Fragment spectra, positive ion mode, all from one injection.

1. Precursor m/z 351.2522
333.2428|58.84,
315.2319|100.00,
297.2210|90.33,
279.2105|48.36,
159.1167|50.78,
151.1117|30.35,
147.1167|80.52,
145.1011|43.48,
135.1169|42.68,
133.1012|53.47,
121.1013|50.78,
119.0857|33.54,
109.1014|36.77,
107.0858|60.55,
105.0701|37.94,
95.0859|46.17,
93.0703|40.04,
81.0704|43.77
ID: Likely formula C21H34O4 ([M+H]+, ion C21H35O4+). RT = 4.0 min.
Structure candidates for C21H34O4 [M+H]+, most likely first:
- 3alpha,20alpha,21-Trihydroxy-5beta-pregnane-11-one, CC12CC(=O)C3C(CCC4CC(O)CCC43C)C1CCC2C(O)CO, p=0.30
- Pregnanetriolone, CC(O)C1(O)CCC2C3CCC4CC(O)CCC4(C)C3C(=O)CC21C, p=0.07
- something else, p=0.63
Peak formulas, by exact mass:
- 81.0704 C6H9+
- 93.0703 C7H9+
- 95.0859 C7H11+
- 105.0701 C8H9+
- 107.0858 C8H11+
- 109.1014 C8H13+
- 119.0857 C9H11+
- 121.1013 C9H13+
- 133.1012 C10H13+
- 135.1169 C10H15+
- 145.1011 C11H13+
- 147.1167 C11H15+
- 151.1117 C10H15O+
- 159.1167 C12H15+
- 279.2105 C21H27+ (loss of H8O4)
- 297.2210 C21H29O+ (loss of 3 H2O)
- 315.2319 C21H31O2+ (loss of 2 H2O)
- 333.2428 C21H33O3+ (loss of H2O)

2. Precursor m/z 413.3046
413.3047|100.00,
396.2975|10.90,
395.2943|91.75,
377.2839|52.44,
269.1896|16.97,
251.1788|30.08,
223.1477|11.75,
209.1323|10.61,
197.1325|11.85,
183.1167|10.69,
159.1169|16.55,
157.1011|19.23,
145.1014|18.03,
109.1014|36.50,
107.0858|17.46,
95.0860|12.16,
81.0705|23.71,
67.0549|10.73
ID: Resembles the [M+H-2H2O]+ spectrum of 5beta-Bufol (CC(CCCC(C)(O)CO)C1CCC2C3C(O)CC4CC(O)CCC4(C)C3CC(O)C12C, m/z 417.3363); the precursor differs by -H4. That gives C27H41O3+. The scaffold is a hypothesis. RT = 3.4 min.
Peak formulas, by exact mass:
- 95.0860 C7H11+
- 107.0858 C8H11+
- 109.1014 C8H13+
- 145.1014 C11H13+
- 157.1011 C12H13+
- 159.1169 C12H15+
- 183.1167 C14H15+
- 197.1325 C15H17+
- 209.1323 C16H17+
- 223.1477 C17H19+
- 269.1896 C19H25O+
- 377.2839 C27H37O+ (loss of 2 H2O)
- 395.2943 C27H39O2+ (loss of H2O)
- 413.3047 C27H41O3+ precursor

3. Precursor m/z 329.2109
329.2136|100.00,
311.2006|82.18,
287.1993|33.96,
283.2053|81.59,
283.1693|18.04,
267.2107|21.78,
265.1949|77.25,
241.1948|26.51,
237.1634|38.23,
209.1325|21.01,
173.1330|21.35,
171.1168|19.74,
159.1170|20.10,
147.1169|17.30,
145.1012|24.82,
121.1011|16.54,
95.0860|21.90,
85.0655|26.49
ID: The ion is C21H29O3+. RT = 3.7 min.
Structure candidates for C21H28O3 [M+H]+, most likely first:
- CC1OC(=O)C23CCC4C(CCC5CC(=O)CCC54C)C2=CCC13 (in silico), p=0.12
- something else, p=0.88
Peak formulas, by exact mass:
- 85.0655 C5H9O+
- 95.0860 C7H11+
- 121.1011 C9H13+
- 145.1012 C11H13+
- 147.1169 C11H15+
- 159.1170 C12H15+
- 171.1168 C13H15+
- 173.1330 C13H17+
- 209.1325 C16H17+
- 237.1634 C18H21+ (loss of C3H8O3)
- 241.1948 C18H25+ (loss of C3H4O3)
- 265.1949 C20H25+ (loss of CH2O2 + H2O)
- 267.2107 C20H27+ (loss of CH2O3)
- 283.1693 C19H23O2+ (loss of C2H6O)
- 283.2053 C20H27O+ (loss of CH2O2)
- 311.2006 C21H27O2+ (loss of H2O)
- 329.2136 C21H29O3+ precursor

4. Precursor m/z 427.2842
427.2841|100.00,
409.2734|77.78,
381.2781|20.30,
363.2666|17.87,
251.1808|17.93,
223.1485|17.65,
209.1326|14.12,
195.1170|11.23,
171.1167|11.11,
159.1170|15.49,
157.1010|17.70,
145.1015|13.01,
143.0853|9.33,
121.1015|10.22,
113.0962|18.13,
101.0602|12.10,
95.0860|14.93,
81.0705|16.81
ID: The ion is C27H39O4+. RT = 3.5 min.
Peak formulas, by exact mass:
- 81.0705 C6H9+
- 95.0860 C7H11+
- 101.0602 C5H9O2+
- 113.0962 C7H13O+
- 121.1015 C9H13+
- 143.0853 C11H11+
- 145.1015 C11H13+
- 157.1010 C12H13+
- 159.1170 C12H15+
- 171.1167 C13H15+
- 195.1170 C15H15+
- 209.1326 C16H17+
- 223.1485 C17H19+
- 251.1808 C19H23+
- 381.2781 C26H37O2+ (loss of CH2O2)
- 409.2734 C27H37O3+ (loss of H2O)
- 427.2841 C27H39O4+ precursor

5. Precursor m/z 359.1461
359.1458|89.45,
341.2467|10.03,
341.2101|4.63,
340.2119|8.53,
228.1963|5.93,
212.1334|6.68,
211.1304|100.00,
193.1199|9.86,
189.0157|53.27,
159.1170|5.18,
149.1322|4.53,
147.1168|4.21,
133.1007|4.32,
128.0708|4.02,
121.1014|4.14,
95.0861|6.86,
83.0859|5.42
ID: Likely formula C18H24O6 ([M+Na]+, ion C18H24NaO6+). RT = 4.0 min.
Structure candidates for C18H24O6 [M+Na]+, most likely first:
- mono(7-carboxy-2-methyloctyl) phthalate, CC(CCCCC(C)C(=O)O)COC(=O)c1ccccc1C(=O)O, p=0.24
- Mono-carboxy-isononyl phthalate, CC(CCCCCCCC(=O)O)OC(=O)c1ccccc1C(=O)O, p=0.23
- Mono(2-propyl-6-carboxyhexyl) phthalate, CCCC(CCCCC(=O)O)COC(=O)c1ccccc1C(=O)O, p=0.08
- 2-(8-carboxy-5-methyloctoxy)carbonylbenzoic acid, CC(CCCCOC(=O)c1ccccc1C(=O)O)CCCC(=O)O, p=0.04
- something else, p=0.41
Peak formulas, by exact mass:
- 83.0859 C6H11+
- 95.0861 C7H11+
- 121.1014 C9H13+
- 133.1007 C10H13+
- 147.1168 C11H15+
- 149.1322 C11H17+
- 159.1170 C12H15+
- 189.0157 C8H6NaO4+
- 193.1199 C10H18NaO2+
- 211.1304 C10H20NaO3+
- 359.1458 C18H24NaO6+ precursor

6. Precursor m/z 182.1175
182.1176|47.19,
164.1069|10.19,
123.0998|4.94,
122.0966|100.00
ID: The ion is C10H16NO2+. RT = 4.1 min.
Peak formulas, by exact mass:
- 122.0966 C8H12N+ (loss of C2H4O2)
- 164.1069 C10H14NO+ (loss of H2O)
- 182.1176 C10H16NO2+ precursor

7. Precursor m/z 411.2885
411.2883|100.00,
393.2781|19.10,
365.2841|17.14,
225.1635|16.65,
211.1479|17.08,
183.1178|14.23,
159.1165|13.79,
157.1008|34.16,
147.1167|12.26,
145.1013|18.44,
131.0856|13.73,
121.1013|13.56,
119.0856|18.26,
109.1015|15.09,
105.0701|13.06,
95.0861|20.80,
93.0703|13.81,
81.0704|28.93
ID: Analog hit: Iloprost | CC#CCC(C)C(O)C=CC1C(O)CC2CC(=CCCCC(=O)O)CC21 | [M+H-H2O]+ | delta +68.0626 | +C5H8. That gives C27H39O3+. The formula is firmer than the structure. RT = 4.3 min.
Peak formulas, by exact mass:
- 81.0704 C6H9+
- 93.0703 C7H9+
- 95.0861 C7H11+
- 105.0701 C8H9+
- 109.1015 C8H13+
- 119.0856 C9H11+
- 121.1013 C9H13+
- 131.0856 C10H11+
- 145.1013 C11H13+
- 147.1167 C11H15+
- 157.1008 C12H13+
- 159.1165 C12H15+
- 183.1178 C14H15+
- 211.1479 C16H19+
- 225.1635 C17H21+
- 393.2781 C27H37O2+ (loss of H2O)
- 411.2883 C27H39O3+ precursor

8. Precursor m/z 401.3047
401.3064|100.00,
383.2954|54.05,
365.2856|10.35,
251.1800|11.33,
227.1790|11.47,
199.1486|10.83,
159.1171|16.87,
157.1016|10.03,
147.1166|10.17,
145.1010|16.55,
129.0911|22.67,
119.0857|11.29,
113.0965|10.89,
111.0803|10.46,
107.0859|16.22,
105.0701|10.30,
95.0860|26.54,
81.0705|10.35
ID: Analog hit: Deoxycholic acid | CC(CCC(=O)O)C1CCC2C3CCC4CC(O)CCC4(C)C3CC(O)C12C | [M+H-H2O]+ | delta +26.0157 | +C2H2. Ion formula C26H41O3+. The scaffold is a hypothesis. RT = 4.3 min.
Peak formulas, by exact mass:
- 81.0705 C6H9+
- 95.0860 C7H11+
- 105.0701 C8H9+
- 107.0859 C8H11+
- 111.0803 C7H11O+
- 119.0857 C9H11+
- 145.1010 C11H13+
- 147.1166 C11H15+
- 157.1016 C12H13+
- 159.1171 C12H15+
- 199.1486 C15H19+
- 227.1790 C17H23+
- 365.2856 C26H37O+ (loss of 2 H2O)
- 383.2954 C26H39O2+ (loss of H2O)
- 401.3064 C26H41O3+ precursor

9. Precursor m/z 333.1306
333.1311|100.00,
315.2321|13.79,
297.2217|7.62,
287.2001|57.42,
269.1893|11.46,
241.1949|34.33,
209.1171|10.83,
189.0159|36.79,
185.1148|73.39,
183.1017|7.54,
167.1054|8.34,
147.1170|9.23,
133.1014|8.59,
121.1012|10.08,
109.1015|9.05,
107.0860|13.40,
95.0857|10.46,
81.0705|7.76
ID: The ion is C16H22NaO6+. RT = 3.7 min.
Peak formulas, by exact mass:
- 81.0705 C6H9+
- 95.0857 C7H11+
- 107.0860 C8H11+
- 109.1015 C8H13+
- 121.1012 C9H13+
- 133.1014 C10H13+
- 147.1170 C11H15+
- 167.1054 C8H16NaO2+
- 183.1017 C10H15O3+
- 185.1148 C8H18NaO3+
- 189.0159 C8H6NaO4+
- 209.1171 C12H17O3+
- 333.1311 C16H22NaO6+ precursor

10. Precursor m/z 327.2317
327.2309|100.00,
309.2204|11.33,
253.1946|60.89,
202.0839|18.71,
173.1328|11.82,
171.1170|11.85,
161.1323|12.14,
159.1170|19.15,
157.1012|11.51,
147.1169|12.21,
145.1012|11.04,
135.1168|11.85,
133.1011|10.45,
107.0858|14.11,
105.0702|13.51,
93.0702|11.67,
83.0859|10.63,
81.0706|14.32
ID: The ion is C22H31O2+. RT = 3.9 min.
Peak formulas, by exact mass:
- 81.0706 C6H9+
- 83.0859 C6H11+
- 93.0702 C7H9+
- 105.0702 C8H9+
- 107.0858 C8H11+
- 133.1011 C10H13+
- 135.1168 C10H15+
- 145.1012 C11H13+
- 147.1169 C11H15+
- 157.1012 C12H13+
- 159.1170 C12H15+
- 161.1323 C12H17+
- 171.1170 C13H15+
- 173.1328 C13H17+
- 253.1946 C19H25+ (loss of C3H6O2)
- 327.2309 C22H31O2+ precursor

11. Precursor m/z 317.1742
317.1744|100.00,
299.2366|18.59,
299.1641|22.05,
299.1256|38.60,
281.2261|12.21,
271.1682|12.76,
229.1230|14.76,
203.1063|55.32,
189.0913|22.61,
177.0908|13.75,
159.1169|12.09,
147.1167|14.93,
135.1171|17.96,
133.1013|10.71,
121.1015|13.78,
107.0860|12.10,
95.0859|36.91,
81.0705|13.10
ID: The ion is C19H25O4+. RT = 4.1 min.
Peak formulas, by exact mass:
- 81.0705 C6H9+
- 95.0859 C7H11+
- 107.0860 C8H11+
- 121.1015 C9H13+
- 133.1013 C10H13+
- 135.1171 C10H15+
- 147.1167 C11H15+
- 159.1169 C12H15+
- 177.0908 C11H13O2+
- 189.0913 C12H13O2+
- 203.1063 C13H15O2+
- 229.1230 C15H17O2+ (loss of C4H8O2)
- 299.1641 C19H23O3+ (loss of H2O)
- 317.1744 C19H25O4+ precursor

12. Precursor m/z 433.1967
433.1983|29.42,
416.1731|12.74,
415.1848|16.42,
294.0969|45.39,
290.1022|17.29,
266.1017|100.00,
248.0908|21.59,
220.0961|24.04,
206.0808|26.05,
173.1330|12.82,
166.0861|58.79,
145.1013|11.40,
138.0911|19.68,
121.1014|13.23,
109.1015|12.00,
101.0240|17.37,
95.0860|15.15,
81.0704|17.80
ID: The ion is C22H29N2O7+. RT = 4.1 min.
Peak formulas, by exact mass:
- 81.0704 C6H9+
- 95.0860 C7H11+
- 101.0240 C4H5O3+
- 109.1015 C8H13+
- 121.1014 C9H13+
- 138.0911 C8H12NO+
- 145.1013 C11H13+
- 166.0861 C9H12NO2+
- 173.1330 C13H17+
- 206.0808 C11H12NO3+
- 266.1017 C13H16NO5+
- 290.1022 C15H16NO5+
- 294.0969 C14H16NO6+
- 433.1983 C22H29N2O7+ precursor

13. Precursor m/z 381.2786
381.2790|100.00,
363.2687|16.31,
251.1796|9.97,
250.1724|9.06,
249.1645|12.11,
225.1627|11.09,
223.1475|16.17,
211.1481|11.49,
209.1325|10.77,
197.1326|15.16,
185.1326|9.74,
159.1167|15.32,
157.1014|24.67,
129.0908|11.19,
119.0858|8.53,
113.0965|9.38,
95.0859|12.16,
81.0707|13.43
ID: The ion is C26H37O2+. RT = 3.6 min.
Peak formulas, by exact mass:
- 81.0707 C6H9+
- 95.0859 C7H11+
- 113.0965 C7H13O+
- 119.0858 C9H11+
- 129.0908 C7H13O2+
- 157.1014 C12H13+
- 159.1167 C12H15+
- 185.1326 C14H17+
- 197.1326 C15H17+
- 209.1325 C16H17+
- 211.1481 C16H19+
- 249.1645 C19H21+
- 250.1724 C19H22+•
- 251.1796 C19H23+
- 363.2687 C26H35O+ (loss of H2O)
- 381.2790 C26H37O2+ precursor

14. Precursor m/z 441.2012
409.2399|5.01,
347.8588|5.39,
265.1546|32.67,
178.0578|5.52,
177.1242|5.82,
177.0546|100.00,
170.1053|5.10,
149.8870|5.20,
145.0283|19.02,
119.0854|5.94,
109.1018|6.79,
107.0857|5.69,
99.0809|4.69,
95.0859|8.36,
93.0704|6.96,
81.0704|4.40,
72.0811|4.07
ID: Likely formula C24H28N2O6 ([M+H]+, ion C24H29N2O6+). Likely class: Cinnamic acids and derivatives. RT = 3.8 min.
Structure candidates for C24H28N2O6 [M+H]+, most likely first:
- Diferuloyl putrescine, COc1cc(C=CC(=O)NCCCCNC(=O)C=Cc2ccc(O)c(OC)c2)ccc1O, p=0.30
- COc1cc(C=CC(=O)N(CCCCN)C(=O)C=Cc2ccc(O)c(OC)c2)ccc1O, p=0.03
- COc1cc(C=CC(=O)NCCC(O)CCNC(=O)C=Cc2ccc(O)cc2)ccc1O, p=0.03
- something else, p=0.64
Peak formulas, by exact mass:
- 72.0811 C4H10N+
- 81.0704 C6H9+
- 93.0704 C7H9+
- 95.0859 C7H11+
- 99.0809 C6H11O+
- 107.0857 C8H11+
- 109.1018 C8H13+
- 119.0854 C9H11+
- 145.0283 C9H5O2+
- 177.0546 C10H9O3+
- 177.1242 C7H17N2O3+
- 265.1546 C14H21N2O3+

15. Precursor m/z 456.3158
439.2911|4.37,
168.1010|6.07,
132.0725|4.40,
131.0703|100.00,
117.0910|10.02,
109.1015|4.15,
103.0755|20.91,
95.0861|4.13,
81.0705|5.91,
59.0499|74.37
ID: Likely formula C21H42O9 ([M+NH4]+, ion C21H46NO9+). RT = 4.3 min.
Structure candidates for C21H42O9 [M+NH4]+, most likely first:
- CC(O)COC(C)COC(C)COC(C)COC(C)COC(C)COC(C)C(=O)O (in silico), p=0.15
- CC(O)COC(C)COC(C)COC(C)COC(C)COC(C)COCCC(=O)O, p=0.05
- something else, p=0.80
Peak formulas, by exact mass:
- 59.0499 C3H7O+
- 81.0705 C6H9+
- 95.0861 C7H11+
- 103.0755 C5H11O2+
- 109.1015 C8H13+
- 117.0910 C6H13O2+
- 131.0703 C6H11O3+
- 439.2911 C21H43O9+ (loss of NH3)

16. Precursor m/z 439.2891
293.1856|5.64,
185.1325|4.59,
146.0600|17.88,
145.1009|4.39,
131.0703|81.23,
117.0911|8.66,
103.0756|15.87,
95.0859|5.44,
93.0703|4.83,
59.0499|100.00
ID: Likely formula C21H42O9 ([M+H]+, ion C21H43O9+). Likely class: Organooxygen compounds. RT = 4.3 min.
Structure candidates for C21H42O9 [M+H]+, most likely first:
- CC(O)COC(C)COC(C)COC(C)COC(C)COC(C)COC(C)C(=O)O (in silico), p=0.17
- CC(O)COC(C)COC(C)COC(C)COC(C)COC(C)COCCC(=O)O, p=0.08
- something else, p=0.75
Peak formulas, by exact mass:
- 59.0499 C3H7O+
- 93.0703 C7H9+
- 95.0859 C7H11+
- 103.0756 C5H11O2+
- 117.0911 C6H13O2+
- 131.0703 C6H11O3+
- 145.1009 C11H13+
- 185.1325 C14H17+

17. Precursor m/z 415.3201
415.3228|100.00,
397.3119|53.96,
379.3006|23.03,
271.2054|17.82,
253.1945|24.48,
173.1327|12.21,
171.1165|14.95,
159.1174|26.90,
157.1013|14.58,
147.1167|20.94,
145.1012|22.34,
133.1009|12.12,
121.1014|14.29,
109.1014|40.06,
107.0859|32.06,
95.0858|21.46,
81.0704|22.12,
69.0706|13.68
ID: Level 3: related to the [M+H-H2O]+ ion of cholestan-6-oxo-3,5-diol (LMST01010126), CC(C)CCCC(C)C1CCC2C3CC(=O)C4(O)CC(O)CCC4(C)C3CCC12C, with +O -H2 (+13.9793 Da). That gives C27H43O3+. Treat the relationship as a lead only. RT = 3.6 min.
Peak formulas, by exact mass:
- 69.0706 C5H9+
- 81.0704 C6H9+
- 95.0858 C7H11+
- 107.0859 C8H11+
- 109.1014 C8H13+
- 121.1014 C9H13+
- 133.1009 C10H13+
- 145.1012 C11H13+
- 147.1167 C11H15+
- 157.1013 C12H13+
- 159.1174 C12H15+
- 171.1165 C13H15+
- 173.1327 C13H17+
- 253.1945 C19H25+
- 379.3006 C27H39O+ (loss of 2 H2O)
- 397.3119 C27H41O2+ (loss of H2O)
- 415.3228 C27H43O3+ precursor

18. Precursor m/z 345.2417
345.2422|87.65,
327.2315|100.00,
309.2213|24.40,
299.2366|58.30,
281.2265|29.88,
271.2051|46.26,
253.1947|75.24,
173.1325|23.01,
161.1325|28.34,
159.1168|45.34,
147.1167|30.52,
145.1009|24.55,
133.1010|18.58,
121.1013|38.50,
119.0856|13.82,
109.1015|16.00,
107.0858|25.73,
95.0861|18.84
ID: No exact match. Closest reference: a known compound, CC1(C(=O)O)CCCC2(C)C1CCC13CC(CCC21)C1(CO)OC31 ([M+H-H2O]+ 317.2111), shifted by +28.0313 (+C2H4). Ion formula C22H33O3+. The formula is firmer than the structure. RT = 3.9 min.
Peak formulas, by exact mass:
- 95.0861 C7H11+
- 107.0858 C8H11+
- 109.1015 C8H13+
- 119.0856 C9H11+
- 121.1013 C9H13+
- 133.1010 C10H13+
- 145.1009 C11H13+
- 147.1167 C11H15+
- 159.1168 C12H15+
- 161.1325 C12H17+
- 173.1325 C13H17+
- 253.1947 C19H25+ (loss of C3H8O3)
- 271.2051 C19H27O+ (loss of C3H6O2)
- 281.2265 C21H29+ (loss of CH2O2 + H2O)
- 299.2366 C21H31O+ (loss of CH2O2)
- 309.2213 C22H29O+ (loss of 2 H2O)
- 327.2315 C22H31O2+ (loss of H2O)
- 345.2422 C22H33O3+ precursor

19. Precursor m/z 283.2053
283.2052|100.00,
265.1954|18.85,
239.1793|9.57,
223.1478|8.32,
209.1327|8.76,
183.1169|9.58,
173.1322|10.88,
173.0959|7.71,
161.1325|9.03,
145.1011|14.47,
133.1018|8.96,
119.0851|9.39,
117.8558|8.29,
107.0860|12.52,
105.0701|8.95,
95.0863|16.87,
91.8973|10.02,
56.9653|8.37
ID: The ion is C20H27O+. RT = 3.8 min.
Peak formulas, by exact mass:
- 95.0863 C7H11+
- 105.0701 C8H9+
- 107.0860 C8H11+
- 119.0851 C9H11+
- 133.1018 C10H13+
- 145.1011 C11H13+
- 161.1325 C12H17+
- 173.0959 C12H13O+
- 173.1322 C13H17+
- 183.1169 C14H15+
- 209.1327 C16H17+ (loss of C4H10O)
- 223.1478 C17H19+ (loss of C3H8O)
- 239.1793 C18H23+ (loss of C2H4O)
- 265.1954 C20H25+ (loss of H2O)
- 283.2052 C20H27O+ precursor

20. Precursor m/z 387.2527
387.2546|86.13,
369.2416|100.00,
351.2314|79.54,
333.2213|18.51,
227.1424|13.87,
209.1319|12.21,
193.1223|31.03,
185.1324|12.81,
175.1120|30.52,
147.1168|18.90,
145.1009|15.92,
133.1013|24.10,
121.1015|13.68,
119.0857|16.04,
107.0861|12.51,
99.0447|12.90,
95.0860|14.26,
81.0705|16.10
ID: Level 3: related to the [M+H-H2O]+ ion of cholic acid, CC(CCC(=O)O)C1CCC2C3C(O)CC4CC(O)CCC4(C)C3CC(O)C12C, with -H4 (-4.0313 Da). Ion formula C24H35O4+. The formula is firmer than the structure. RT = 3.7 min.
Peak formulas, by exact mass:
- 81.0705 C6H9+
- 95.0860 C7H11+
- 99.0447 C5H7O2+
- 107.0861 C8H11+
- 119.0857 C9H11+
- 121.1015 C9H13+
- 133.1013 C10H13+
- 145.1009 C11H13+
- 147.1168 C11H15+
- 185.1324 C14H17+
- 193.1223 C12H17O2+
- 209.1319 C16H17+
- 333.2213 C24H29O+ (loss of 3 H2O)
- 351.2314 C24H31O2+ (loss of 2 H2O)
- 369.2416 C24H33O3+ (loss of H2O)
- 387.2546 C24H35O4+ precursor

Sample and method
Organism or sample type: Rattus norvegicus
Mass spectrometer: Q Exactive
Preparation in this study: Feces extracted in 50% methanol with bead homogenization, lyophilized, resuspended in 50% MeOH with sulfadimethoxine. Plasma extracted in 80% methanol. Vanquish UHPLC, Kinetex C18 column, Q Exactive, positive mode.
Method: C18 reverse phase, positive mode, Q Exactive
Time: time point 3
Strain: Sprague Dawley
Treatment: control diet
Sleep: ad libitum
Latitude and longitude as deposited: 42.06 N, 87.67 W
Material: feces
Extract: methanol-water methanol-water (1:1)
Data set: ONR Primary - Stool and Plasma
Keywords: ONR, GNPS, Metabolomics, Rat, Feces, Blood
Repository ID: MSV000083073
